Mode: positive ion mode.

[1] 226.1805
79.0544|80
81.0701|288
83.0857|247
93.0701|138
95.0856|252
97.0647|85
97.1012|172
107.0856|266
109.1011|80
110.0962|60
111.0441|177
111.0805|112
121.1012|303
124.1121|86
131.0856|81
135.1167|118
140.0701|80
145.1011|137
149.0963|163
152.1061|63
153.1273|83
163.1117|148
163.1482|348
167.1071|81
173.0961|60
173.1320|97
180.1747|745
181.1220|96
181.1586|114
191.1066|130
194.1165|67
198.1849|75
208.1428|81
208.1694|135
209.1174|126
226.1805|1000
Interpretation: Ion formula C13H24NO2+; adduct and structure open. (p = 1.00). Retention time: 6.2 min.
Peaks:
79.0544 C6H7+
81.0701 C6H9+
83.0857 C6H11+
93.0701 C7H9+
95.0856 C7H11+
97.0647 C6H9O+
97.1012 C7H13+
107.0856 C8H11+
109.1011 C8H13+
110.0962 C7H12N+
111.0441 C6H7O2+
111.0805 C7H11O+
121.1012 C9H13+
124.1121 C8H14N+
131.0856 C10H11+ (loss of C3H13NO2)
135.1167 C10H15+ (loss of C3H9NO2)
140.0701 C7H10NO2+ (loss of C6H14)
145.1011 C11H13+ (loss of C2H11NO2)
149.0963 C10H13O+ (loss of C3H11NO)
152.1061 C9H14NO+ (loss of C4H10O)
153.1273 C10H17O+ (loss of C3H7NO)
163.1117 C11H15O+ (loss of C2H9NO)
163.1482 C12H19+ (loss of CH5NO2)
167.1071 C10H15O2+ (loss of C3H9N)
173.1320 C13H17+ (loss of 2 H2O + NH3)
180.1747 C12H22N+ (loss of CH2O2)
181.1220 C11H17O2+ (loss of C2H7N)
181.1586 C12H21O+ (loss of CH3NO)
198.1849 C12H24NO+ (loss of CO)
208.1694 C13H22NO+ (loss of H2O)
226.1805 precursor

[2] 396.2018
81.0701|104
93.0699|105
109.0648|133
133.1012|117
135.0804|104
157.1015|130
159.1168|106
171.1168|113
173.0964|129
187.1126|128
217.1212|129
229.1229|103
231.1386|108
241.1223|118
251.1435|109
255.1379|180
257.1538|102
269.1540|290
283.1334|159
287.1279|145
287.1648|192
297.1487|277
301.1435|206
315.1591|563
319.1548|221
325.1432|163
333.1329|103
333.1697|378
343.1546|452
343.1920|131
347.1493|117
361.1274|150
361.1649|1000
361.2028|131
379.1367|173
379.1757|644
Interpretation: Likely formula C20H26O7 ([M+NH4]+, ion C20H30NO7+). (p = 0.96). Retention time: 6.5 min.
Peaks:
81.0701 C6H9+
93.0699 C7H9+
109.0648 C7H9O+
133.1012 C10H13+
135.0804 C9H11O+
157.1015 C12H13+
159.1168 C12H15+
171.1168 C13H15+
173.0964 C12H13O+
187.1126 C13H15O+
229.1229 C15H17O2+
231.1386 C15H19O2+
251.1435 C18H19O+
255.1379 C17H19O2+
257.1538 C17H21O2+
269.1540 C18H21O2+
283.1334 C18H19O3+
287.1279 C17H19O4+
287.1648 C18H23O3+
297.1487 C19H21O3+ (loss of CH9NO4)
301.1435 C18H21O4+ (loss of C2H9NO3)
315.1591 C19H23O4+ (loss of CH7NO3)
319.1548 C18H23O5+ (loss of C2H7NO2)
325.1432 C20H21O4+ (loss of H9NO3)
333.1329 C18H21O6+ (loss of C2H9NO)
333.1697 C19H25O5+ (loss of CH5NO2)
343.1546 C20H23O5+ (loss of 2 H2O + NH3)
347.1493 C19H23O6+ (loss of CH7NO)
361.1649 C20H25O6+ (loss of H2O + NH3)
379.1757 C20H27O7+ (loss of NH3)

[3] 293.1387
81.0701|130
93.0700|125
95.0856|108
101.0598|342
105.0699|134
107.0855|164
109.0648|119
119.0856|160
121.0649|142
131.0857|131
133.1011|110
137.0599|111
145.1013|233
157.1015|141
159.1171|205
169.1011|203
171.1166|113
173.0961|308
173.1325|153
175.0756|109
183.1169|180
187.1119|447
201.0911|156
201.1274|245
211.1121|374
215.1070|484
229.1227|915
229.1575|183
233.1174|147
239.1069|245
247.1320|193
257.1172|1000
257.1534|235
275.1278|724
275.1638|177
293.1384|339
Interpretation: Ion formula C16H21O5+; adduct and structure open. (p = 0.99). Retention time: 6.4 min.
Peaks:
81.0701 C6H9+
93.0700 C7H9+
95.0856 C7H11+
101.0598 C5H9O2+
105.0699 C8H9+
107.0855 C8H11+
109.0648 C7H9O+
119.0856 C9H11+
121.0649 C8H9O+
131.0857 C10H11+
133.1011 C10H13+
137.0599 C8H9O2+
145.1013 C11H13+
157.1015 C12H13+
159.1171 C12H15+
169.1011 C13H13+
171.1166 C13H15+
173.0961 C12H13O+
173.1325 C13H17+
175.0756 C11H11O2+
183.1169 C14H15+
187.1119 C13H15O+
201.0911 C13H13O2+ (loss of C3H8O3)
201.1274 C14H17O+ (loss of C2H4O4)
211.1121 C15H15O+ (loss of CH6O4)
215.1070 C14H15O2+ (loss of C2H6O3)
229.1227 C15H17O2+ (loss of CH2O2 + H2O)
233.1174 C14H17O3+ (loss of C2H4O2)
239.1069 C16H15O2+ (loss of 3 H2O)
247.1320 C15H19O3+ (loss of CH2O2)
257.1172 C16H17O3+ (loss of 2 H2O)
275.1278 C16H19O4+ (loss of H2O)
293.1384 precursor

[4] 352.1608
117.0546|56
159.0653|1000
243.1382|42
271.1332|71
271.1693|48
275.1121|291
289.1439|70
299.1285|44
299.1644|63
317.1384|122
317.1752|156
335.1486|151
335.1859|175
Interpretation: Likely formula C14H22O9 ([M+NH4]+, ion C14H26NO9+). (p = 0.97). Retention time: 6.5 min.
Peaks:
117.0546 C5H9O3+
159.0653 C7H11O4+
275.1121 C12H19O7+ (loss of C2H7NO2)
Chance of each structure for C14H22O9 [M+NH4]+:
[2-acetyloxy-3-(2,3-diacetyloxypropoxy)propyl] acetate, CC(=O)OCC(COCC(COC(C)=O)OC(C)=O)OC(C)=O, p=0.17
CC(=O)OCC(COC(C)=O)OC(COC(C)=O)COC(C)=O, p=0.09
CC(=O)OCC(COC(C)=O)OCC(COC(C)=O)OC(C)=O, p=0.03
none of these, p=0.71

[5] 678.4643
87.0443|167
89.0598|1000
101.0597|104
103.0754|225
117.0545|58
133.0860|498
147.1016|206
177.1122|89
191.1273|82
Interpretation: Likely formula C31H64O14 ([M+NH4]+, ion C31H68NO14+). Class: Organooxygen compounds. (p = 0.92). Retention time: 6.4 min.
Peaks:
87.0443 C4H7O2+
89.0598 C4H9O2+
101.0597 C5H9O2+
103.0754 C5H11O2+
117.0545 C5H9O3+
133.0860 C6H13O3+
147.1016 C7H15O3+
177.1122 C8H17O4+
191.1273 C9H19O4+

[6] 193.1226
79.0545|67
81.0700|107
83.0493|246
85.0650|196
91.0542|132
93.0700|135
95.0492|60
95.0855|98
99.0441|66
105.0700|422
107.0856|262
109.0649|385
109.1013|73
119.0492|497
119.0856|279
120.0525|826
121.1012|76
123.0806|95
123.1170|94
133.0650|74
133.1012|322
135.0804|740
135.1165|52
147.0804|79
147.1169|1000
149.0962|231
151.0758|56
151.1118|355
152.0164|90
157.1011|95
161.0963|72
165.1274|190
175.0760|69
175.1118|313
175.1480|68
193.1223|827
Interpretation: Ion formula C12H17O2+; adduct and structure open. (p = 1.00). Retention time: 6.4 min.
Peaks:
79.0545 C6H7+
81.0700 C6H9+
83.0493 C5H7O+
85.0650 C5H9O+
91.0542 C7H7+
93.0700 C7H9+
95.0492 C6H7O+ (loss of C6H10O)
95.0855 C7H11+ (loss of C5H6O2)
99.0441 C5H7O2+ (loss of C7H10)
105.0700 C8H9+ (loss of C4H8O2)
107.0856 C8H11+ (loss of C4H6O2)
109.0649 C7H9O+ (loss of C5H8O)
109.1013 C8H13+ (loss of C4H4O2)
119.0492 C8H7O+ (loss of C4H10O)
119.0856 C9H11+ (loss of C3H6O2)
121.1012 C9H13+ (loss of C3H4O2)
123.0806 C8H11O+ (loss of C4H6O)
123.1170 C9H15+ (loss of C3H2O2)
133.0650 C9H9O+ (loss of C3H8O)
133.1012 C10H13+ (loss of C2H4O2)
135.0804 C9H11O+ (loss of C3H6O)
135.1165 C10H15+ (loss of C2H2O2)
147.0804 C10H11O+ (loss of C2H6O)
147.1169 C11H15+ (loss of CH2O2)
149.0962 C10H13O+ (loss of C2H4O)
151.0758 C9H11O2+ (loss of C3H6)
151.1118 C10H15O+ (loss of C2H2O)
157.1011 C12H13+ (loss of 2 H2O)
161.0963 C11H13O+ (loss of CH4O)
165.1274 C11H17O+ (loss of CO)
175.1118 C12H15O+ (loss of H2O)
193.1223 precursor

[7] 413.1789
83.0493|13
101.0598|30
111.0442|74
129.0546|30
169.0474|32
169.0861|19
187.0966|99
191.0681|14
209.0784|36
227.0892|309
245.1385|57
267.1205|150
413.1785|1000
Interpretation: Likely formula C18H30O9 ([M+Na]+, ion C18H30NaO9+). (p = 0.98). Retention time: 6.7 min.
Peaks:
83.0493 C5H7O+
101.0598 C5H9O2+
111.0442 C6H7O2+
129.0546 C6H9O3+
169.0474 C6H10NaO4+
169.0861 C9H13O3+
187.0966 C9H15O4+
191.0681 C9H12NaO3+
209.0784 C9H14NaO4+
227.0892 C9H16NaO5+
245.1385 C12H21O5+
267.1205 C12H20NaO5+
413.1785 precursor

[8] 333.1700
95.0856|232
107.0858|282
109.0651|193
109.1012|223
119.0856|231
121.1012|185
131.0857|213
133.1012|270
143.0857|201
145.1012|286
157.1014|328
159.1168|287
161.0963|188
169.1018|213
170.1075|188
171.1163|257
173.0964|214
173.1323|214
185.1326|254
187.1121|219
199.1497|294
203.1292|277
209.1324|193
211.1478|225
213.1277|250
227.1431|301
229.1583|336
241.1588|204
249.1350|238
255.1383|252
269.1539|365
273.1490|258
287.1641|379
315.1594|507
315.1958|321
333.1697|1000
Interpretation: Ion formula C19H25O5+; adduct and structure open. (p = 1.00). Retention time: 6.9 min.
Peaks:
95.0856 C7H11+
107.0858 C8H11+
109.0651 C7H9O+
109.1012 C8H13+
119.0856 C9H11+
121.1012 C9H13+
131.0857 C10H11+
133.1012 C10H13+
143.0857 C11H11+
145.1012 C11H13+
157.1014 C12H13+
159.1168 C12H15+
161.0963 C11H13O+
169.1018 C13H13+
171.1163 C13H15+
173.0964 C12H13O+
173.1323 C13H17+
185.1326 C14H17+
187.1121 C13H15O+
209.1324 C16H17+
211.1478 C16H19+
213.1277 C15H17O+
227.1431 C16H19O+
229.1583 C16H21O+
241.1588 C17H21O+ (loss of C2H4O4)
255.1383 C17H19O2+ (loss of C2H6O3)
269.1539 C18H21O2+ (loss of CH2O2 + H2O)
273.1490 C17H21O3+ (loss of C2H4O2)
287.1641 C18H23O3+ (loss of CH2O2)
315.1594 C19H23O4+ (loss of H2O)
333.1697 precursor

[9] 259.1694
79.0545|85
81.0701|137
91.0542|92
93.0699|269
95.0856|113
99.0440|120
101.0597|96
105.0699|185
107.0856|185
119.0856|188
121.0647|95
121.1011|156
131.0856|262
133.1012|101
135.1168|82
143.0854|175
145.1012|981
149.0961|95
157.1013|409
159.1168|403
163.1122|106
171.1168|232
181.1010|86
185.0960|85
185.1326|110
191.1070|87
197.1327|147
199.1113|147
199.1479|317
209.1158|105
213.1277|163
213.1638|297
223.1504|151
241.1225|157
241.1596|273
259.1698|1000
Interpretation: Ion formula C17H23O2+; adduct and structure open. (p = 1.00). Retention time: 6.1 min.
Peaks:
79.0545 C6H7+
81.0701 C6H9+
91.0542 C7H7+
93.0699 C7H9+
95.0856 C7H11+
99.0440 C5H7O2+
101.0597 C5H9O2+
105.0699 C8H9+
107.0856 C8H11+
119.0856 C9H11+
121.0647 C8H9O+
121.1011 C9H13+
131.0856 C10H11+
133.1012 C10H13+
135.1168 C10H15+
143.0854 C11H11+
145.1012 C11H13+
149.0961 C10H13O+
157.1013 C12H13+
159.1168 C12H15+
163.1122 C11H15O+ (loss of C6H8O)
171.1168 C13H15+ (loss of C4H8O2)
181.1010 C14H13+ (loss of C3H10O2)
185.0960 C13H13O+ (loss of C4H10O)
185.1326 C14H17+ (loss of C3H6O2)
191.1070 C12H15O2+ (loss of C5H8)
197.1327 C15H17+ (loss of C2H6O2)
199.1113 C14H15O+ (loss of C3H8O)
199.1479 C15H19+ (loss of C2H4O2)
213.1277 C15H17O+ (loss of C2H6O)
213.1638 C16H21+ (loss of CH2O2)
241.1596 C17H21O+ (loss of H2O)
259.1698 precursor

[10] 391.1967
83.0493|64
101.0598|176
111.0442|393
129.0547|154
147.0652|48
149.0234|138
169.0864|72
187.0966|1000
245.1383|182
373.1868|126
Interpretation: Ion formula C18H31O9+; adduct and structure open. (p = 1.00). Retention time: 6.7 min.
Peaks:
83.0493 C5H7O+
101.0598 C5H9O2+
111.0442 C6H7O2+
129.0547 C6H9O3+
147.0652 C6H11O4+
149.0234 C8H5O3+
169.0864 C9H13O3+
187.0966 C9H15O4+
245.1383 C12H21O5+
373.1868 C18H29O8+ (loss of H2O)

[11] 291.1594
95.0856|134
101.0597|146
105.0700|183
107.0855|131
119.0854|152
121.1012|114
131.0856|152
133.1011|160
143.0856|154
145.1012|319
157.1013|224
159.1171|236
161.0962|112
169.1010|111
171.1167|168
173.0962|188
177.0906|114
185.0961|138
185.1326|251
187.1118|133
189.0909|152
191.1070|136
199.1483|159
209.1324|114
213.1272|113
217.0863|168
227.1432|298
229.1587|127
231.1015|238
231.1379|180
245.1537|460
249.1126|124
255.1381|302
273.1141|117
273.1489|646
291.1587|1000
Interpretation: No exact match. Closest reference: parthenolide, C=C1C(=O)OC2C1CCC(C)=CCCC1(C)OC21 ([M+H]+ 249.1485), shifted by +42.0106 (+C2H2O). That gives C17H22O4 ([M+H]+). The scaffold is a hypothesis. Retention time: 6.5 min.
Peaks:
95.0856 C7H11+
105.0700 C8H9+
107.0855 C8H11+
119.0854 C9H11+
121.1012 C9H13+
131.0856 C10H11+
133.1011 C10H13+
143.0856 C11H11+
145.1012 C11H13+
157.1013 C12H13+
159.1171 C12H15+
161.0962 C11H13O+
171.1167 C13H15+
173.0962 C12H13O+
185.0961 C13H13O+
185.1326 C14H17+
187.1118 C13H15O+
189.0909 C12H13O2+
191.1070 C12H15O2+
213.1272 C15H17O+ (loss of C2H6O3)
217.0863 C13H13O3+ (loss of C4H10O)
227.1432 C16H19O+ (loss of CH2O2 + H2O)
229.1587 C16H21O+ (loss of CH2O3)
231.1015 C14H15O3+ (loss of C3H8O)
231.1379 C15H19O2+ (loss of C2H4O2)
245.1537 C16H21O2+ (loss of CH2O2)
255.1381 C17H19O2+ (loss of 2 H2O)
273.1489 C17H21O3+ (loss of H2O)
291.1587 precursor

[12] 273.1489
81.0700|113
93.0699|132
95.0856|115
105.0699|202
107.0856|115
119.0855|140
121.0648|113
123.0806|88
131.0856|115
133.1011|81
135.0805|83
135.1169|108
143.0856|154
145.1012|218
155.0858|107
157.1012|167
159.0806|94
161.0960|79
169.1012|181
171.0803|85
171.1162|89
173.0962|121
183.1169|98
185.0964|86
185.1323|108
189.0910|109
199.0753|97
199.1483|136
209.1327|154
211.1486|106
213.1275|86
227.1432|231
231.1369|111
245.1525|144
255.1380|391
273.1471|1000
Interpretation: Ion formula C17H21O3+; adduct and structure open. (p = 1.00) Possibly an in-source product of scan 11. Retention time: 6.5 min.
Peaks:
81.0700 C6H9+
93.0699 C7H9+
95.0856 C7H11+
105.0699 C8H9+
107.0856 C8H11+
119.0855 C9H11+
121.0648 C8H9O+
123.0806 C8H11O+
131.0856 C10H11+
133.1011 C10H13+
135.0805 C9H11O+
135.1169 C10H15+
143.0856 C11H11+
145.1012 C11H13+
155.0858 C12H11+
157.1012 C12H13+
159.0806 C11H11O+
161.0960 C11H13O+
169.1012 C13H13+
171.0803 C12H11O+
171.1162 C13H15+
173.0962 C12H13O+
183.1169 C14H15+ (loss of C3H6O3)
185.0964 C13H13O+ (loss of C4H8O2)
185.1323 C14H17+ (loss of C3H4O3)
189.0910 C12H13O2+ (loss of C5H8O)
199.0753 C13H11O2+ (loss of C4H10O)
199.1483 C15H19+ (loss of C2H2O3)
209.1327 C16H17+ (loss of CH2O2 + H2O)
211.1486 C16H19+ (loss of CH2O3)
213.1275 C15H17O+ (loss of C2H4O2)
227.1432 C16H19O+ (loss of CH2O2)
255.1380 C17H19O2+ (loss of H2O)
273.1471 precursor

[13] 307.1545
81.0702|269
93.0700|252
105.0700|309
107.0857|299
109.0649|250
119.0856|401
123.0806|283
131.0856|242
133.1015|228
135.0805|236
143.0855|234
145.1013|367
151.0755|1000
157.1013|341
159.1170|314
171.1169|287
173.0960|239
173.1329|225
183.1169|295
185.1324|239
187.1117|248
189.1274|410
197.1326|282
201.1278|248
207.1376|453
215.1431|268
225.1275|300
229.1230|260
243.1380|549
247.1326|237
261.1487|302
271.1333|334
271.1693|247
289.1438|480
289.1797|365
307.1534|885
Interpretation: Likely formula C17H22O5 ([M+H]+, ion C17H23O5+). (p = 0.78). Retention time: 6.7 min.
Peaks:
81.0702 C6H9+
93.0700 C7H9+
105.0700 C8H9+
107.0857 C8H11+
109.0649 C7H9O+
119.0856 C9H11+
123.0806 C8H11O+
131.0856 C10H11+
133.1015 C10H13+
135.0805 C9H11O+
143.0855 C11H11+
145.1013 C11H13+
151.0755 C9H11O2+
157.1013 C12H13+
159.1170 C12H15+
171.1169 C13H15+
173.0960 C12H13O+
173.1329 C13H17+
183.1169 C14H15+
185.1324 C14H17+
187.1117 C13H15O+
189.1274 C13H17O+
197.1326 C15H17+
201.1278 C14H17O+
207.1376 C13H19O2+
215.1431 C15H19O+ (loss of C2H4O4)
225.1275 C16H17O+ (loss of CH6O4)
229.1230 C15H17O2+ (loss of C2H6O3)
243.1380 C16H19O2+ (loss of CH2O2 + H2O)
247.1326 C15H19O3+ (loss of C2H4O2)
261.1487 C16H21O3+ (loss of CH2O2)
271.1333 C17H19O3+ (loss of 2 H2O)
289.1438 C17H21O4+ (loss of H2O)
307.1534 precursor

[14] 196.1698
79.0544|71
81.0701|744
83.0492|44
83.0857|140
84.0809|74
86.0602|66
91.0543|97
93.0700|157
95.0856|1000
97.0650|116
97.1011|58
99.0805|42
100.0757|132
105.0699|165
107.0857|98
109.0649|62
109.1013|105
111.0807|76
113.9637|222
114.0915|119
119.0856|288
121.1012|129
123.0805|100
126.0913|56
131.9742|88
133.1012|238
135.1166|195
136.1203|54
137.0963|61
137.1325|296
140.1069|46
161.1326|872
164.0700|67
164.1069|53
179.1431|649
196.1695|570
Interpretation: Ion formula C12H22NO+; adduct and structure open. (p = 0.98). Retention time: 6.7 min.
Peaks:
79.0544 C6H7+
81.0701 C6H9+
83.0492 C5H7O+
83.0857 C6H11+
84.0809 C5H10N+
86.0602 C4H8NO+
91.0543 C7H7+
93.0700 C7H9+
95.0856 C7H11+
97.0650 C6H9O+ (loss of C6H13N)
97.1011 C7H13+ (loss of C5H9NO)
99.0805 C6H11O+ (loss of C6H11N)
100.0757 C5H10NO+ (loss of C7H12)
105.0699 C8H9+ (loss of C4H13NO)
107.0857 C8H11+ (loss of C4H11NO)
109.0649 C7H9O+ (loss of C5H13N)
109.1013 C8H13+ (loss of C4H9NO)
111.0807 C7H11O+ (loss of C5H11N)
114.0915 C6H12NO+ (loss of C6H10)
119.0856 C9H11+ (loss of C3H11NO)
121.1012 C9H13+ (loss of C3H9NO)
123.0805 C8H11O+ (loss of C4H11N)
126.0913 C7H12NO+ (loss of C5H10)
133.1012 C10H13+ (loss of C2H9NO)
135.1166 C10H15+ (loss of C2H7NO)
137.0963 C9H13O+ (loss of C3H9N)
137.1325 C10H17+ (loss of C2H5NO)
140.1069 C8H14NO+ (loss of C4H8)
161.1326 C12H17+ (loss of H2O + NH3)
179.1431 C12H19O+ (loss of NH3)
196.1695 precursor

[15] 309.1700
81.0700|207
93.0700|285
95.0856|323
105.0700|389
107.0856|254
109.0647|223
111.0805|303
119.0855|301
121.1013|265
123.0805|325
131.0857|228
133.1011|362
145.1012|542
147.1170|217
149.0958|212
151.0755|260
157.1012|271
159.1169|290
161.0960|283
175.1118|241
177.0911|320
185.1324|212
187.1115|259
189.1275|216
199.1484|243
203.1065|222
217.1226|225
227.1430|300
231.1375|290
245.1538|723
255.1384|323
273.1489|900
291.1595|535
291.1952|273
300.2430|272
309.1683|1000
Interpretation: Ion formula C17H25O5+; adduct and structure open. (p = 1.00). Retention time: 6.6 min.
Peaks:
81.0700 C6H9+
93.0700 C7H9+
95.0856 C7H11+
105.0700 C8H9+
107.0856 C8H11+
109.0647 C7H9O+
111.0805 C7H11O+
119.0855 C9H11+
121.1013 C9H13+
123.0805 C8H11O+
131.0857 C10H11+
133.1011 C10H13+
145.1012 C11H13+
147.1170 C11H15+
149.0958 C10H13O+
151.0755 C9H11O2+
157.1012 C12H13+
159.1169 C12H15+
161.0960 C11H13O+
175.1118 C12H15O+
177.0911 C11H13O2+
185.1324 C14H17+
187.1115 C13H15O+
189.1275 C13H17O+
199.1484 C15H19+
203.1065 C13H15O2+
217.1226 C14H17O2+ (loss of C3H8O3)
227.1430 C16H19O+ (loss of CH6O4)
231.1375 C15H19O2+ (loss of C2H6O3)
245.1538 C16H21O2+ (loss of CH2O2 + H2O)
255.1384 C17H19O2+ (loss of 3 H2O)
273.1489 C17H21O3+ (loss of 2 H2O)
291.1595 C17H23O4+ (loss of H2O)
309.1683 precursor

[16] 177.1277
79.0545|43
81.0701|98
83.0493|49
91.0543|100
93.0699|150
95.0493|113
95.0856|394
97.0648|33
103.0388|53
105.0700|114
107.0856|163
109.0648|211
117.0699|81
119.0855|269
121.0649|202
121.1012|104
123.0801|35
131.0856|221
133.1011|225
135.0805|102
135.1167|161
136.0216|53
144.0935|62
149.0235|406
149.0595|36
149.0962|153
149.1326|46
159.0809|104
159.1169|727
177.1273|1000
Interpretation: Ion formula C12H17O+; adduct and structure open. (p = 1.00). Retention time: 6.3 min.
Peaks:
79.0545 C6H7+ (loss of C6H10O)
81.0701 C6H9+ (loss of C6H8O)
83.0493 C5H7O+ (loss of C7H10)
91.0543 C7H7+ (loss of C5H10O)
93.0699 C7H9+ (loss of C5H8O)
95.0493 C6H7O+ (loss of C6H10)
95.0856 C7H11+ (loss of C5H6O)
97.0648 C6H9O+ (loss of C6H8)
105.0700 C8H9+ (loss of C4H8O)
107.0856 C8H11+ (loss of C4H6O)
109.0648 C7H9O+ (loss of C5H8)
117.0699 C9H9+ (loss of C3H8O)
119.0855 C9H11+ (loss of C3H6O)
121.0649 C8H9O+ (loss of C4H8)
121.1012 C9H13+ (loss of C3H4O)
123.0801 C8H11O+ (loss of C4H6)
131.0856 C10H11+ (loss of C2H6O)
133.1011 C10H13+ (loss of C2H4O)
135.0805 C9H11O+ (loss of C3H6)
135.1167 C10H15+ (loss of C2H2O)
149.0962 C10H13O+ (loss of C2H4)
149.1326 C11H17+ (loss of CO)
159.1169 C12H15+ (loss of H2O)
177.1273 precursor

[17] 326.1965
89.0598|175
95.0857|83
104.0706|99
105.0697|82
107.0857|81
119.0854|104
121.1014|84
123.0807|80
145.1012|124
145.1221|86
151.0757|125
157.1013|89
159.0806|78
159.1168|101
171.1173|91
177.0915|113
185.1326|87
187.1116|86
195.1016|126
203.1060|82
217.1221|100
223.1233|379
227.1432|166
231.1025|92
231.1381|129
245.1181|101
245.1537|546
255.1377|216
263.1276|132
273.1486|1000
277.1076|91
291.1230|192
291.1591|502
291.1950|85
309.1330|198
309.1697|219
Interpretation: Ion formula C17H28NO5+; adduct and structure open. (p = 1.00). Retention time: 6.5 min.
Peaks:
95.0857 C7H11+
105.0697 C8H9+
107.0857 C8H11+
119.0854 C9H11+
121.1014 C9H13+
123.0807 C8H11O+
145.1012 C11H13+
145.1221 C8H17O2+
151.0757 C9H11O2+
157.1013 C12H13+
159.0806 C11H11O+
159.1168 C12H15+
171.1173 C13H15+
177.0915 C11H13O2+
185.1326 C14H17+
195.1016 C11H15O3+
217.1221 C14H17O2+
227.1432 C16H19O+ (loss of CH9NO4)
231.1025 C14H15O3+ (loss of C3H13NO2)
231.1381 C15H19O2+ (loss of C2H9NO3)
245.1181 C15H17O3+ (loss of C2H11NO2)
245.1537 C16H21O2+ (loss of CH7NO3)
255.1377 C17H19O2+ (loss of H9NO3)
263.1276 C15H19O4+ (loss of C2H9NO)
273.1486 C17H21O3+ (loss of 2 H2O + NH3)
291.1591 C17H23O4+ (loss of H2O + NH3)
309.1697 C17H25O5+ (loss of NH3)

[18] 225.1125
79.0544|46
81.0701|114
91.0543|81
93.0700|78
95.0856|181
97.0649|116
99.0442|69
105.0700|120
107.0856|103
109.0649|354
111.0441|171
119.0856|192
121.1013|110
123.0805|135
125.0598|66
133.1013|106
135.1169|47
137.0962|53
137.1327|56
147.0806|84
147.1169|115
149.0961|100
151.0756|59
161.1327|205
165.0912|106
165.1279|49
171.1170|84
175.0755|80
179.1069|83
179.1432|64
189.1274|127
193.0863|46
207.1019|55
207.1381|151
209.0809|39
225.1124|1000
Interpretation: Ion formula C12H17O4+; adduct and structure open. (p = 0.99). Retention time: 6.4 min.
Peaks:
79.0544 C6H7+
81.0701 C6H9+
91.0543 C7H7+
93.0700 C7H9+
95.0856 C7H11+
97.0649 C6H9O+
99.0442 C5H7O2+
105.0700 C8H9+
107.0856 C8H11+
109.0649 C7H9O+
111.0441 C6H7O2+
119.0856 C9H11+
121.1013 C9H13+
123.0805 C8H11O+
125.0598 C7H9O2+
133.1013 C10H13+ (loss of C2H4O4)
135.1169 C10H15+ (loss of C2H2O4)
137.0962 C9H13O+ (loss of C3H4O3)
137.1327 C10H17+ (loss of C2O4)
147.0806 C10H11O+ (loss of C2H6O3)
147.1169 C11H15+ (loss of CH2O4)
149.0961 C10H13O+ (loss of C2H4O3)
151.0756 C9H11O2+ (loss of C3H6O2)
165.0912 C10H13O2+ (loss of C2H4O2)
175.0755 C11H11O2+ (loss of CH6O2)
179.1069 C11H15O2+ (loss of CH2O2)
193.0863 C11H13O3+ (loss of CH4O)
207.1019 C12H15O3+ (loss of H2O)
209.0809 C11H13O4+ (loss of CH4)
225.1124 precursor

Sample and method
Source given for the study: environmental samples
MS platform: Q Exactive
Preparation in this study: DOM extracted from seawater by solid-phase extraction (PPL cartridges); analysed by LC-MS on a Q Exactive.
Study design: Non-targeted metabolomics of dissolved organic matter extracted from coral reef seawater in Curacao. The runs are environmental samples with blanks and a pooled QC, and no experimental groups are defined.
Setting: coral reef
Material: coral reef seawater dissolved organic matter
Method: Q Exactive LC-MS
Extract: solid-phase extraction (PPL)
Title: DOM - Curacao Coral Reef
